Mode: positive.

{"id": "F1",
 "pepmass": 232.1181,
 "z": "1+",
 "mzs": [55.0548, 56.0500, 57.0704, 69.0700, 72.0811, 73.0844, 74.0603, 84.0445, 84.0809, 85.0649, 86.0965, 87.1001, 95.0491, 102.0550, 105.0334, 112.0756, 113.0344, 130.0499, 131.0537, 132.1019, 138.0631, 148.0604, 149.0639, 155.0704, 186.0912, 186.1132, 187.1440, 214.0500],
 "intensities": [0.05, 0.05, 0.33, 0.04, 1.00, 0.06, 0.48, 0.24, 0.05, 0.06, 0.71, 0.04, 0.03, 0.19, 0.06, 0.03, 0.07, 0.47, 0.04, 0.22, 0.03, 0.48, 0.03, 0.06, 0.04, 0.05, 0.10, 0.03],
 "ion": ["C4H7+ (C6H11NO5 lost)", "C3H6N+ (C7H12O5 lost)", "C4H9+ (C6H9NO5 lost)", "C5H9+ (C5H9NO5 lost)", "C4H10N+ (C6H8O5 lost)", "", "C3H8NO+ (C7H10O4 lost)", "C4H6NO+ (C6H12O4 lost)", "C5H10N+ (C5H8O5 lost)", "C5H9O+ (C5H9NO4 lost)", "C5H12N+ (C5H6O5 lost)", "", "", "C4H8NO2+ (C6H10O3 lost)", "C7H5O+ (C3H13NO4 lost)", "", "", "C5H8NO3+ (C5H10O2 lost)", "", "C6H14NO2+ (C4H4O3 lost)", "", "C5H10NO4+ (C5H8O lost)", "", "C8H11O3+ (C2H7NO2 lost)", "", "C9H16NO3+ (CH2O2 lost)", "", ""]}
ID: Ion C10H18NO5+, likely [M+H]+ of C10H17NO5; structure open. Likely class: Carboxylic acids and derivatives. tR 1.5 min.
Candidates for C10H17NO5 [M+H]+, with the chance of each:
  CC(C)CC(=O)NC(CCC(=O)O)C(=O)O, p=23%
  Glu-C5:0, CCCCC(=O)NC(CCC(=O)O)C(=O)O (in silico), p=9%
  2-(2-methylbutanoylamino)pentanedioic acid, CCC(C)C(=O)NC(CCC(=O)O)C(=O)O, p=8%
  none of these, p=60%

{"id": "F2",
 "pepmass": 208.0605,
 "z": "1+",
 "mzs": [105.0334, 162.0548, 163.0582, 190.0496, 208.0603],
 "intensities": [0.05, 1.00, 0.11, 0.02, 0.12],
 "ion": ["C7H5O+ (C3H5NO3 lost)", "C9H8NO2+ (CH2O2 lost)", "", "", "C10H10NO4+ precursor"]}
ID: Ion C10H10NO4+, likely [M+H]+ of C10H9NO4; structure open. tR 1.5 min.

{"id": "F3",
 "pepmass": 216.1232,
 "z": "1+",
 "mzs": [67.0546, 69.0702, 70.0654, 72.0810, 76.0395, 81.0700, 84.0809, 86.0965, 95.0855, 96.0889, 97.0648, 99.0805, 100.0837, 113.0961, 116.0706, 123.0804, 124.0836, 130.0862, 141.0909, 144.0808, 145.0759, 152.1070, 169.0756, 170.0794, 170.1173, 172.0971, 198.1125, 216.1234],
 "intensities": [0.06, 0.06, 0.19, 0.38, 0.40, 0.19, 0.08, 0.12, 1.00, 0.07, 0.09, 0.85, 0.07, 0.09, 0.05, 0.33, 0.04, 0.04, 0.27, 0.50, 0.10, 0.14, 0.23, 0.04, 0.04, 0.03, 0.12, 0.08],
 "ion": ["C5H7+ (C5H11NO4 lost)", "C5H9+ (C5H9NO4 lost)", "C4H8N+ (C6H10O4 lost)", "C4H10N+ (C6H8O4 lost)", "C2H6NO2+ (C8H12O2 lost)", "C6H9+ (C4H9NO4 lost)", "C5H10N+ (C5H8O4 lost)", "C5H12N+ (C5H6O4 lost)", "C7H11+ (C3H7NO4 lost)", "", "C6H9O+ (C4H9NO3 lost)", "C6H11O+ (C4H7NO3 lost)", "", "C7H13O+ (C3H5NO3 lost)", "C5H10NO2+ (C5H8O2 lost)", "C8H11O+ (C2H7NO3 lost)", "", "C6H12NO2+ (C4H6O2 lost)", "C8H13O2+ (C2H5NO2 lost)", "C10H10N+ (H8O4 lost)", "", "C9H14NO+ (CH2O2 + H2O lost)", "", "", "C9H16NO2+ (CH2O2 lost)", "", "C10H16NO3+ (H2O lost)", "C10H18NO4+ precursor"]}
ID: The ion is C10H18NO4+. Likely class: Carboxylic acids and derivatives. tR 1.6 min.
Candidates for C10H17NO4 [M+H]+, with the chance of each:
  CC1CCCC(CC(=O)NCC(=O)O)O1 (in silico), p=9%
  2-[(2,4,5-trimethyloxolane-3-carbonyl)amino]acetic acid, CC1OC(C)C(C(=O)NCC(=O)O)C1C, p=3%
  none of these, p=88%

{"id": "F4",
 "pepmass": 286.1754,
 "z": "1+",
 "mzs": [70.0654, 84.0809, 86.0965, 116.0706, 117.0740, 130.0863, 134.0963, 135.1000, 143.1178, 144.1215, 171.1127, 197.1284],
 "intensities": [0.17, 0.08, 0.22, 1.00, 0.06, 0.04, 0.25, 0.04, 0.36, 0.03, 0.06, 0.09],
 "ion": ["C4H8N+", "C5H10N+", "C5H12N+", "C5H10NO2+ (C8H14N2O2 lost)", "", "C6H12NO2+ (C7H12N2O2 lost)", "", "", "C7H15N2O+ (C6H9NO3 lost)", "", "", ""]}
ID: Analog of Valylproline (CC(C)C(N)C(=O)N1CCCC1C(=O)O); mass difference +71.0371, +C3H5NO. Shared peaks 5, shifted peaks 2. Likely C13H23N3O4, observed as [M+H]+. Most simply an alanine-size residue added, position undetermined. The link is tentative. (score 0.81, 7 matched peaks). tR 1.6 min.

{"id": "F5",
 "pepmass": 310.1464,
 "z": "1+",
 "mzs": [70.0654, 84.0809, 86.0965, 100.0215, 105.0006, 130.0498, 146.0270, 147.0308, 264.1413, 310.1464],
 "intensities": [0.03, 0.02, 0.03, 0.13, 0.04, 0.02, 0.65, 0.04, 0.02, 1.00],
 "ion": ["C4H8N+", "", "C5H12N+", "C4H6NS+", "C3H5O2S+", "", "C5H8NO2S+ (C11H16O lost)", "", "", "C16H24NO3S+ precursor"]}
ID: C16H24NO3S+ fits the precursor and fragments; [M+H]+ of C16H23NO3S. Structure not assigned. tR 1.7 min.

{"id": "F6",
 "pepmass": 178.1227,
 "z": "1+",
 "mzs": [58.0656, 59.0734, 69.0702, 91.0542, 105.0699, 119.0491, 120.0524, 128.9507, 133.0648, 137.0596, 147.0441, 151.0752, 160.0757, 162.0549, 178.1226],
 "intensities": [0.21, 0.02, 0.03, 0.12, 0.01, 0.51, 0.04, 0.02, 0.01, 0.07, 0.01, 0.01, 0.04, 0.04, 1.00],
 "ion": ["C3H8N+ (C8H8O lost)", "", "C5H9+ (C6H7NO lost)", "C7H7+ (C4H9NO lost)", "", "C8H7O+ (C3H9N lost)", "", "", "", "", "", "", "", "", "C11H16NO+ precursor"]}
ID: The ion is C11H16NO+. tR 1.7 min.
Candidates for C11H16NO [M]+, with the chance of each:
  (3-formylphenyl)methyl-trimethylazanium, C[N+](C)(C)Cc1cccc(C=O)c1, p=34%
  (2-formylphenyl)methyl-trimethylazanium, C[N+](C)(C)Cc1ccccc1C=O, p=27%
  trimethyl(phenacyl)azanium, C[N+](C)(C)CC(=O)c1ccccc1, p=16%
  (4-formylphenyl)methyl-trimethylazanium, C[N+](C)(C)Cc1ccc(C=O)cc1, p=4%
  none of these, p=19%

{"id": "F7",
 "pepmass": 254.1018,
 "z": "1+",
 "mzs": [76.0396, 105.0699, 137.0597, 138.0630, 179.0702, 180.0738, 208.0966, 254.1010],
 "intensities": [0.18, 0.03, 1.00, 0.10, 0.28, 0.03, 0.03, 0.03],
 "ion": ["C2H6NO2+ (C10H10O3 lost)", "", "C8H9O2+ (C4H7NO3 lost)", "", "C10H11O3+ (C2H5NO2 lost)", "", "", "C12H16NO5+ precursor"]}
ID: Ion C12H16NO5+, likely [M+H]+ of C12H15NO5; structure open. Likely class: Carboxylic acids and derivatives. tR 1.7 min.
Candidates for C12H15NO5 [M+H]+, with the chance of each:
  2-[3-(4-hydroxy-3-methoxyphenyl)propanoylamino]acetic acid, COc1cc(CCC(=O)NCC(=O)O)ccc1O (in silico), p=15%
  none of these, p=85%

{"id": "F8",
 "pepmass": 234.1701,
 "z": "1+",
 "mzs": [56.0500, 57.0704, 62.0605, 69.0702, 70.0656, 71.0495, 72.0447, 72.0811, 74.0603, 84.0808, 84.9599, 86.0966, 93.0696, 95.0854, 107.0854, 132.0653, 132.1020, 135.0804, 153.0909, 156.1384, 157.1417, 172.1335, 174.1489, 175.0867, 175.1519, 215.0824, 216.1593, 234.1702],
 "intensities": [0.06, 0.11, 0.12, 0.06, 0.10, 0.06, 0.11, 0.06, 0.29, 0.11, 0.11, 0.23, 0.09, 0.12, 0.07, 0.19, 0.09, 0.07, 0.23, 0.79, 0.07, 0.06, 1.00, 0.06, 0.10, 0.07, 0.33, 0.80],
 "ion": ["C3H6N+ (C8H18O4 lost)", "C4H9+ (C7H15NO4 lost)", "C2H8NO+ (C9H16O3 lost)", "C5H9+ (C6H15NO4 lost)", "C4H8N+ (C7H16O4 lost)", "C4H7O+ (C7H17NO3 lost)", "C3H6NO+ (C8H18O3 lost)", "C4H10N+ (C7H14O4 lost)", "C3H8NO+ (C8H16O3 lost)", "C5H10N+ (C6H14O4 lost)", "", "C5H12N+ (C6H12O4 lost)", "C7H9+ (C4H15NO4 lost)", "C7H11+ (C4H13NO4 lost)", "C8H11+ (C3H13NO4 lost)", "C5H10NO3+ (C6H14O lost)", "C6H14NO2+ (C5H10O2 lost)", "C9H11O+ (C2H13NO3 lost)", "C9H13O2+ (C2H11NO2 lost)", "C9H18NO+ (C2H6O3 lost)", "", "C9H18NO2+ (C2H6O2 lost)", "C9H20NO2+ (C2H4O2 lost)", "", "", "", "C11H22NO3+ (H2O lost)", "C11H24NO4+ precursor"]}
ID: The ion is C11H24NO4+. tR 1.7 min.

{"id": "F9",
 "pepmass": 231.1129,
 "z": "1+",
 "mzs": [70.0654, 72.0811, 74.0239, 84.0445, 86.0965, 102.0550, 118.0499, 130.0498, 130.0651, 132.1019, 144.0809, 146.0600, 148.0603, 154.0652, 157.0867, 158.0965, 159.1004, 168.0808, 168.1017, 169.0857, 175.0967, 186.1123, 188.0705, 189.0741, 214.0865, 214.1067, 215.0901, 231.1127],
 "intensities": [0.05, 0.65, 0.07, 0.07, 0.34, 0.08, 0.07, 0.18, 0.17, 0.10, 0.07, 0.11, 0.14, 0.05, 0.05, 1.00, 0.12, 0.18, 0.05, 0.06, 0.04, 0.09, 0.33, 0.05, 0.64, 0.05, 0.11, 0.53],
 "ion": ["", "", "C2H4NO2+ (C11H11N lost)", "", "", "C4H8NO2+ (C9H7N lost)", "", "", "C9H8N+ (C4H7NO2 lost)", "", "C10H10N+ (C3H5NO2 lost)", "C9H8NO+ (C4H7NO lost)", "", "C11H8N+ (C2H7NO2 lost)", "", "C11H12N+ (C2H3NO2 lost)", "", "C12H10N+ (CH5NO2 lost)", "", "", "", "", "C11H10NO2+ (C2H5N lost)", "", "C13H12NO2+ (NH3 lost)", "", "", "C13H15N2O2+ precursor"]}
ID: C13H14N2O2, [M+H]+: Tetrahydroharman-3-carboxylic acid or an isomer (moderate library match). CC1NC(C(=O)O)Cc2c1[nH]c1ccccc21. (Alkaloids and derivatives > Harmala alkaloids). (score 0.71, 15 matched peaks). tR 1.7 min.

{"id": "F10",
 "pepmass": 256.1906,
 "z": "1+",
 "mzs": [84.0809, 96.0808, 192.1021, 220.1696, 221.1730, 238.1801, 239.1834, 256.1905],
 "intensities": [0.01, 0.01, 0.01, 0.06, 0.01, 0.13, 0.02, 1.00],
 "ion": ["C5H10N+ (C9H16O3 lost)", "C6H10N+ (C8H16O3 lost)", "", "C14H22NO+ (2 H2O lost)", "", "C14H24NO2+ (H2O lost)", "", "C14H26NO3+ precursor"]}
ID: Ion C14H26NO3+, likely [M+H]+ of C14H25NO3; structure open. tR 1.8 min.

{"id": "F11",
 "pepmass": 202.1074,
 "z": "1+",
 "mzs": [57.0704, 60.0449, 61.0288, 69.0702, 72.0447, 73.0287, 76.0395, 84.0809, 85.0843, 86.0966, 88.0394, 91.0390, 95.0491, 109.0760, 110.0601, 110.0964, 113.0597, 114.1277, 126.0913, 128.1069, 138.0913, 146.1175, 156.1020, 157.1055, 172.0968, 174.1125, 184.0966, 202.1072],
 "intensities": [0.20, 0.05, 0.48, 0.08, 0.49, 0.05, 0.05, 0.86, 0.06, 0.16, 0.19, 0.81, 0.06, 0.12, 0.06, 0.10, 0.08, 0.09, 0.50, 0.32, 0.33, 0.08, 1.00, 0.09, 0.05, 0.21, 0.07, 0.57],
 "ion": ["C4H9+ (C5H7NO4 lost)", "C2H6NO+ (C7H10O3 lost)", "C2H5O2+ (C7H11NO2 lost)", "C5H9+ (C4H7NO4 lost)", "C3H6NO+ (C6H10O3 lost)", "C3H5O2+ (C6H11NO2 lost)", "C2H6NO2+ (C7H10O2 lost)", "C5H10N+ (C4H6O4 lost)", "", "C5H12N+ (C4H4O4 lost)", "C3H6NO2+ (C6H10O2 lost)", "C3H7O3+ (C6H9NO lost)", "C6H7O+ (C3H9NO3 lost)", "", "C6H8NO+ (C3H8O3 lost)", "C7H12N+ (C2H4O4 lost)", "C6H9O2+ (C3H7NO2 lost)", "C7H16N+ (C2O4 lost)", "C7H12NO+ (C2H4O3 lost)", "C7H14NO+ (C2H2O3 lost)", "C8H12NO+ (CH2O2 + H2O lost)", "C7H16NO2+ (C2O2 lost)", "C8H14NO2+ (CH2O2 lost)", "", "C8H14NO3+ (CH2O lost)", "C8H16NO3+ (CO lost)", "C9H14NO3+ (H2O lost)", "C9H16NO4+ precursor"]}
ID: The ion is C9H16NO4+. tR 1.8 min.

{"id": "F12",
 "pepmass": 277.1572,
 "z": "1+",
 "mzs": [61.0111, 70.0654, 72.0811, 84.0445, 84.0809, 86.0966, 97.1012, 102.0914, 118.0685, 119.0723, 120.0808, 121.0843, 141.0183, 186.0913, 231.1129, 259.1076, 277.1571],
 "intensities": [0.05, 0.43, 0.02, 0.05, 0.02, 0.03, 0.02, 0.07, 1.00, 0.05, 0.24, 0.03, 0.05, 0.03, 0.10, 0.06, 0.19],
 "ion": ["C2H5S+", "C4H8N+", "", "", "C5H10N+ (C7H15NO3S lost)", "C5H12N+ (C7H13NO3S lost)", "", "", "C5H12NS+ (C7H13NO3 lost)", "", "C8H10N+ (C4H15NO3S lost)", "", "", "", "", "", "C12H25N2O3S+ precursor"]}
ID: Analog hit: Met-Leu | CSCCC(N)C(=O)NC(CC(C)C)C(=O)O | [M+H]+ | delta +14.0157 | +CH2. (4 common, 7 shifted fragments) Formula C12H24N2O3S, [M+H]+. The scaffold is a hypothesis. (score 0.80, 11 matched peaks). tR 1.8 min.

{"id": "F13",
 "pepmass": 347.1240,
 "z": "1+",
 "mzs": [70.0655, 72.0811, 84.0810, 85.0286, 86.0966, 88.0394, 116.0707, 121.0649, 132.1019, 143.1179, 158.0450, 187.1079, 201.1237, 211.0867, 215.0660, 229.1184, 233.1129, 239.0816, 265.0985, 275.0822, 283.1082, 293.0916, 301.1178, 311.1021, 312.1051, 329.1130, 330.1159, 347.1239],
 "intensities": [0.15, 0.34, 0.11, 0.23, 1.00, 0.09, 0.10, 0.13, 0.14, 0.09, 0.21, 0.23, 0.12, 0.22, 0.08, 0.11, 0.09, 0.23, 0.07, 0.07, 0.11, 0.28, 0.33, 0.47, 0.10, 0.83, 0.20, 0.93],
 "ion": ["C4H8N+", "C4H10N+", "C5H10N+", "C4H5O2+", "C5H12N+", "C3H6NO2+", "C5H10NO2+", "C8H9O+", "", "", "C6H8NO4+ (C11H11NO2 lost)", "", "", "C13H11N2O+ (C4H8O5 lost)", "C8H11N2O5+ (C9H8O lost)", "", "", "C14H11N2O2+ (C3H8O4 lost)", "C16H13N2O2+ (CH6O4 lost)", "C17H11N2O2+ (H8O4 lost)", "C16H15N2O3+ (CH2O2 + H2O lost)", "C17H13N2O3+ (3 H2O lost)", "C16H17N2O4+ (CH2O2 lost)", "C17H15N2O4+ (2 H2O lost)", "", "C17H17N2O5+ (H2O lost)", "", "C17H19N2O6+ precursor"]}
ID: Tentative composition C17H19N2O6+. tR 1.8 min.
Candidates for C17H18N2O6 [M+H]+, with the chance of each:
  O=C(O)c1cc2c([nH]c3ccccc32)c(C(O)CC(O)C(O)CO)n1 (in silico), p=11%
  none of these, p=89%

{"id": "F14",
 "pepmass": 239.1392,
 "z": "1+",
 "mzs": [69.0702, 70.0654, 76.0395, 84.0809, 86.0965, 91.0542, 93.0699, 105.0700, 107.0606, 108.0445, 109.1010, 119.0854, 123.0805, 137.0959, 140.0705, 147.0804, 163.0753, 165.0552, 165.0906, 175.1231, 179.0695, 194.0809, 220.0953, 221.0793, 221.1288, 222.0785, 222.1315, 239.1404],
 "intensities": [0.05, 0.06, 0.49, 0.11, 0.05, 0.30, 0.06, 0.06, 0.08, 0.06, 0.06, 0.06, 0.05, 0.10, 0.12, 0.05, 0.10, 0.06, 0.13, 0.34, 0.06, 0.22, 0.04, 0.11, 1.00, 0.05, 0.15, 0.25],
 "ion": ["C5H9+ (C7H10N2O3 lost)", "C4H8N+ (C8H11NO3 lost)", "C2H6NO2+ (C10H13NO lost)", "C5H10N+ (C7H9NO3 lost)", "C5H12N+ (C7H7NO3 lost)", "C7H7+ (C5H12N2O3 lost)", "C7H9+ (C5H10N2O3 lost)", "C8H9+ (C4H10N2O3 lost)", "C6H7N2+ (C6H12O3 lost)", "C6H6NO+ (C6H13NO2 lost)", "C8H13+ (C4H6N2O3 lost)", "C9H11+ (C3H8N2O3 lost)", "C8H11O+ (C4H8N2O2 lost)", "C9H13O+ (C3H6N2O2 lost)", "C7H10NO2+ (C5H9NO lost)", "C10H11O+ (C2H8N2O2 lost)", "C10H11O2+ (C2H8N2O lost)", "C9H9O3+ (C3H10N2 lost)", "C10H13O2+ (C2H6N2O lost)", "C11H15N2+ (CH2O2 + H2O lost)", "C10H11O3+ (C2H8N2 lost)", "C10H12NO3+ (C2H7N lost)", "", "", "C12H17N2O2+ (H2O lost)", "", "", "C12H19N2O3+ precursor"]}
ID: The ion is C12H19N2O3+. tR 1.8 min.

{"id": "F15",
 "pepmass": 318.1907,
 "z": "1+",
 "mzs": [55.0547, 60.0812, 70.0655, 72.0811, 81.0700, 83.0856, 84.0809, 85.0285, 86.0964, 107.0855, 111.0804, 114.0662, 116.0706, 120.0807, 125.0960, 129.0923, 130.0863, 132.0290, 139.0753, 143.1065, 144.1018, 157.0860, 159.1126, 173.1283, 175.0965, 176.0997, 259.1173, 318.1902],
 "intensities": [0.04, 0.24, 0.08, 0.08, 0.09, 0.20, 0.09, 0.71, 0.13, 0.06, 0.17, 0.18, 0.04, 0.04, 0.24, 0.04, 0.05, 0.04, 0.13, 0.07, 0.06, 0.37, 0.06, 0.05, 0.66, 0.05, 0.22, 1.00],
 "ion": ["C4H7+", "C3H10N+", "C4H8N+", "C4H10N+", "C6H9+", "C6H11+", "C5H10N+", "C4H5O2+", "C5H12N+", "C8H11+", "C7H11O+", "", "", "C8H10N+ (C7H18O6 lost)", "C8H13O+ (C7H15NO5 lost)", "", "C6H12NO2+ (C9H16O4 lost)", "C4H6NO4+ (C11H22O2 lost)", "C8H11O2+ (C7H17NO4 lost)", "C8H15O2+ (C7H13NO4 lost)", "C7H14NO2+ (C8H14O4 lost)", "C8H13O3+ (C7H15NO3 lost)", "", "", "C8H15O4+ (C7H13NO2 lost)", "", "C12H19O6+ (C3H9N lost)", "C15H28NO6+ precursor"]}
ID: Lipid: CAR 8:1;O2 (C15H27NO6, [M+H]+). tR 1.9 min.

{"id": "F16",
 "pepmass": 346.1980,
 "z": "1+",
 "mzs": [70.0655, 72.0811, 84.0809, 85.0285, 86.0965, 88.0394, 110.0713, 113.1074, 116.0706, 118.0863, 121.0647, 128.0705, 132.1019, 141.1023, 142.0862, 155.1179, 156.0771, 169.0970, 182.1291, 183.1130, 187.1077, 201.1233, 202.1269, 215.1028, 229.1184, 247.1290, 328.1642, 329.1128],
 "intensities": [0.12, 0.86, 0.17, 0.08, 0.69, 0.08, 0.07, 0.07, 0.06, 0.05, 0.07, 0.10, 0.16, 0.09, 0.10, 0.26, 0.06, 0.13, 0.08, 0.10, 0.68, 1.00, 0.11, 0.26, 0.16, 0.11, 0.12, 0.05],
 "ion": ["C4H8N+", "C4H10N+", "C5H10N+", "C4H5O2+", "C5H12N+", "C3H6NO2+", "C5H8N3+", "C6H13N2+", "C5H10NO2+", "C5H12NO2+", "C8H9O+", "C6H10NO2+", "C6H14NO2+", "C7H13N2O+", "C7H12NO2+", "C8H15N2O+ (C7H13NO5 lost)", "C6H10N3O2+ (C9H18O4 lost)", "C8H13N2O2+ (C7H15NO4 lost)", "C9H16N3O+ (C6H12O5 lost)", "C9H15N2O2+ (C6H13NO4 lost)", "C8H15N2O3+ (C7H13NO3 lost)", "C9H17N2O3+ (C6H11NO3 lost)", "", "C9H15N2O4+ (C6H13NO2 lost)", "C10H17N2O4+ (C5H11NO2 lost)", "C10H19N2O5+ (C5H9NO lost)", "C15H24N2O6+•", ""]}
ID: Ion C15H28N3O6+, likely [M+H]+ of C15H27N3O6; structure open. Likely class: Polypeptides. tR 1.9 min.
Candidates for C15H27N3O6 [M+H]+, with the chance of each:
  Val-Asp-Ile, CCC(C)C(NC(=O)C(CC(=O)O)NC(=O)C(N)C(C)C)C(=O)O, p=9%
  Val-Asp-Leu, CC(C)CC(NC(=O)C(CC(=O)O)NC(=O)C(N)C(C)C)C(=O)O, p=7%
  none of these, p=84%

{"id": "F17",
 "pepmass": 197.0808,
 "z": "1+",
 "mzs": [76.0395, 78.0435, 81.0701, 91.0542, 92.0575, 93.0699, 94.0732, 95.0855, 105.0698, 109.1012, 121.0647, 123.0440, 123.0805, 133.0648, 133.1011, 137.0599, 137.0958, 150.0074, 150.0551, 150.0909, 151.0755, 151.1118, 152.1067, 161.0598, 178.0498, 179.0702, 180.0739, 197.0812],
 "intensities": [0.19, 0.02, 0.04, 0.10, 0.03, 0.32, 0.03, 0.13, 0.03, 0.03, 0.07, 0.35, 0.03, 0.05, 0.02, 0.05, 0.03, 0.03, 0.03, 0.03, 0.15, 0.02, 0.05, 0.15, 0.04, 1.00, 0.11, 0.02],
 "ion": ["", "", "", "C7H7+ (C3H6O4 lost)", "", "C7H9+ (C3H4O4 lost)", "", "C7H11+ (C3H2O4 lost)", "", "", "C8H9O+ (C2H4O3 lost)", "C7H7O2+ (C3H6O2 lost)", "", "C9H9O+ (CH2O2 + H2O lost)", "", "C8H9O2+ (C2H4O2 lost)", "", "", "", "", "C9H11O2+ (CH2O2 lost)", "", "", "C10H9O2+ (2 H2O lost)", "", "C10H11O3+ (H2O lost)", "", "C10H13O4+ precursor"]}
ID: Ion C10H13O4+, likely [M+H]+ of C10H12O4; structure open. tR 1.9 min.

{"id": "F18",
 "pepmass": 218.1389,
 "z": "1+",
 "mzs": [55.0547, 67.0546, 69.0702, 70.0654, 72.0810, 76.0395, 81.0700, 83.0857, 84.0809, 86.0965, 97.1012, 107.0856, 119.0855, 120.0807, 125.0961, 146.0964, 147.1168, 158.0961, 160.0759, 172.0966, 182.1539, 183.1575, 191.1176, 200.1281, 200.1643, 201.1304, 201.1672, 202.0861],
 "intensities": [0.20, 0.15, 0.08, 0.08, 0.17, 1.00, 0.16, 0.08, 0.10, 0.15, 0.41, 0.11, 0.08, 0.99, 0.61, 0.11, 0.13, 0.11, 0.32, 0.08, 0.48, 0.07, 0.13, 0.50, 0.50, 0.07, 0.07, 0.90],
 "ion": ["C4H7+ (C6H13NO4 lost)", "C5H7+ (C5H13NO4 lost)", "C5H9+ (C5H11NO4 lost)", "C4H8N+ (C6H12O4 lost)", "C4H10N+ (C6H10O4 lost)", "C2H6NO2+ (C8H14O2 lost)", "C6H9+ (C4H11NO4 lost)", "C6H11+ (C4H9NO4 lost)", "C5H10N+ (C5H10O4 lost)", "C5H12N+ (C5H8O4 lost)", "C7H13+ (C3H7NO4 lost)", "C8H11+ (C2H9NO4 lost)", "C9H11+ (CH9NO4 lost)", "C8H10N+ (C2H10O4 lost)", "C8H13O+ (C2H7NO3 lost)", "C10H12N+ (H8O4 lost)", "", "", "", "C8H14NO3+ (C2H6O lost)", "", "", "", "C10H18NO3+ (H2O lost)", "", "", "", ""]}
ID: The ion is C10H20NO4+. Likely class: Carboxylic acids and derivatives. tR 1.9 min.

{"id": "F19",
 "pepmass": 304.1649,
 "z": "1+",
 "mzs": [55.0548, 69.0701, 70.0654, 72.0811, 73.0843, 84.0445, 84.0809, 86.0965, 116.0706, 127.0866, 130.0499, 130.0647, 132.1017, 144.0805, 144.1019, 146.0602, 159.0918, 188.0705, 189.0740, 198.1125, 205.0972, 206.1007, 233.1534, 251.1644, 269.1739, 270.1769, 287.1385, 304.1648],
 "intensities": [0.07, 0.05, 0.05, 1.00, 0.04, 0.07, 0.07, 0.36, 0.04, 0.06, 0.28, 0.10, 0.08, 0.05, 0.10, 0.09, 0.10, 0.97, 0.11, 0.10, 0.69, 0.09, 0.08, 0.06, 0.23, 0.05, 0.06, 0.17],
 "ion": ["C4H7+", "C5H9+", "C4H8N+", "C4H10N+", "", "C4H6NO+", "C5H10N+", "C5H12N+", "C5H10NO2+ (C11H12N2O lost)", "C6H11N2O+ (C10H11NO2 lost)", "", "C9H8N+ (C7H14N2O3 lost)", "", "C10H10N+ (C6H12N2O3 lost)", "C7H14NO2+ (C9H8N2O lost)", "C9H8NO+ (C7H14N2O2 lost)", "C10H11N2+ (C6H11NO3 lost)", "C11H10NO2+ (C5H12N2O lost)", "", "", "C11H13N2O2+ (C5H9NO lost)", "", "", "", "", "", "C16H19N2O3+ (NH3 lost)", "C16H22N3O3+ precursor"]}
ID: C16H21N3O3, [M+H]+: Val-trp or an isomer (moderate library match). CC(C)C(N)C(=O)NC(Cc1c[nH]c2ccccc12)C(=O)O. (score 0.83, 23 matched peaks). tR 1.9 min.

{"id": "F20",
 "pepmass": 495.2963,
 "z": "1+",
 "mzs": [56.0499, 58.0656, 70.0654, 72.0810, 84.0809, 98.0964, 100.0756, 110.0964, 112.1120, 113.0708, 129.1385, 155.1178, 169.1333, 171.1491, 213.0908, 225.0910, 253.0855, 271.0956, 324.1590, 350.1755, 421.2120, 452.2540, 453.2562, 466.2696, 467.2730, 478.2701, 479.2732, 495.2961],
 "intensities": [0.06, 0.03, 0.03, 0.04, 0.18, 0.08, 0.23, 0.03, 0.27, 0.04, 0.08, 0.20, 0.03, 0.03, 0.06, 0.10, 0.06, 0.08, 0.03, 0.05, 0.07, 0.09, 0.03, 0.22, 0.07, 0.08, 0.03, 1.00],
 "ion": ["C3H6N+", "C3H8N+", "C4H8N+", "C4H10N+", "C5H10N+", "C6H12N+", "C5H10NO+", "C7H12N+", "C7H14N+", "C5H9N2O+", "C7H17N2+", "C8H15N2O+", "C9H17N2O+", "C9H19N2O+", "C14H13O2+", "C15H13O2+", "C16H13O3+", "C16H15O4+", "C20H22NO3+ (C8H17N3O lost)", "C22H24NO3+ (C6H15N3O lost)", "C25H29N2O4+ (C3H10N2 lost)", "C26H34N3O4+ (C2H5N lost)", "", "C27H36N3O4+ (CH3N lost)", "", "C28H36N3O4+ (NH3 lost)", "", "C28H39N4O4+ precursor"]}
ID: Ion C28H39N4O4+, likely [M+H]+ of C28H38N4O4; structure open. tR 2.0 min.
Candidates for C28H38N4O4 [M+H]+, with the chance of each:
  O=C1CC2NCCCNCCCCN(CCCN1)C(=O)CCc1ccc(O)c(c1)Oc1ccc2cc1 (in silico), p=18%
  none of these, p=82%

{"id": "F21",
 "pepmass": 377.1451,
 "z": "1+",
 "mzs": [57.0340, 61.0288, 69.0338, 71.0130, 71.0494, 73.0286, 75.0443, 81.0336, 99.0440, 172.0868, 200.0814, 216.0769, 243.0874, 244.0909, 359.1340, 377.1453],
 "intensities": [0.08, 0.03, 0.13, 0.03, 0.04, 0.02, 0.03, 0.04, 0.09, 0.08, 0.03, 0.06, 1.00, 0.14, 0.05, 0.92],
 "ion": ["C3H5O+", "C2H5O2+", "C4H5O+", "C3H3O2+", "C4H7O+", "C3H5O2+", "C3H7O2+", "C5H5O+", "C5H7O2+", "C10H10N3+", "C11H10N3O+ (C6H11NO5 lost)", "C11H10N3O2+ (C6H11NO4 lost)", "", "", "C17H19N4O5+ (H2O lost)", "C17H21N4O6+ precursor"]}
ID: Riboflavin, C17H20N4O6, [M+H]+, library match (level 2). SMILES Cc1cc2nc3c(=O)[nH]c(=O)nc-3n(CC(O)C(O)C(O)CO)c2cc1C. Class: Organoheterocyclic compounds / Pteridines and derivatives. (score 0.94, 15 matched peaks). tR 2.0 min.

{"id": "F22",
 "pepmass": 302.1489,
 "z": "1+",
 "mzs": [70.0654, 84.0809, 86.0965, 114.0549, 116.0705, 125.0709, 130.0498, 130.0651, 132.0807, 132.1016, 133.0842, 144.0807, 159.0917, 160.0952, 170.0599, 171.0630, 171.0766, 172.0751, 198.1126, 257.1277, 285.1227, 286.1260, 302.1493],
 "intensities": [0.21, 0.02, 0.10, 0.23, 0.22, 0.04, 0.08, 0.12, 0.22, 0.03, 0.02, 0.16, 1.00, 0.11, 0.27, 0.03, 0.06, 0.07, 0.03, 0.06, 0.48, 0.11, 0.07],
 "ion": ["", "", "", "", "", "", "", "", "C9H10N+ (C7H10N2O3 lost)", "", "", "C10H10N+ (C6H10N2O3 lost)", "C10H11N2+ (C6H9NO3 lost)", "", "C11H8NO+ (C5H12N2O2 lost)", "", "", "", "", "C15H17N2O2+ (CH3NO lost)", "C16H17N2O3+ (NH3 lost)", "", "C16H20N3O3+ precursor"]}
ID: C16H19N3O3, [M+H]+: trp-pro or an isomer (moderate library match). NC(Cc1c[nH]c2ccccc12)C(=O)N1CCCC1C(=O)O. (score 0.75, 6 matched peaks). tR 2.0 min.

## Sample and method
Organism: Mus musculus
MS platform: Q Exactive
Study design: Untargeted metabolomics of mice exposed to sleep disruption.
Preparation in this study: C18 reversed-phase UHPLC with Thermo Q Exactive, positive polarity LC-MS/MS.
Strain: C57BL/6N
Treatment: sleep disruption (group not specified)
Method: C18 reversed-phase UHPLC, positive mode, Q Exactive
Title: ONR MouseStudy
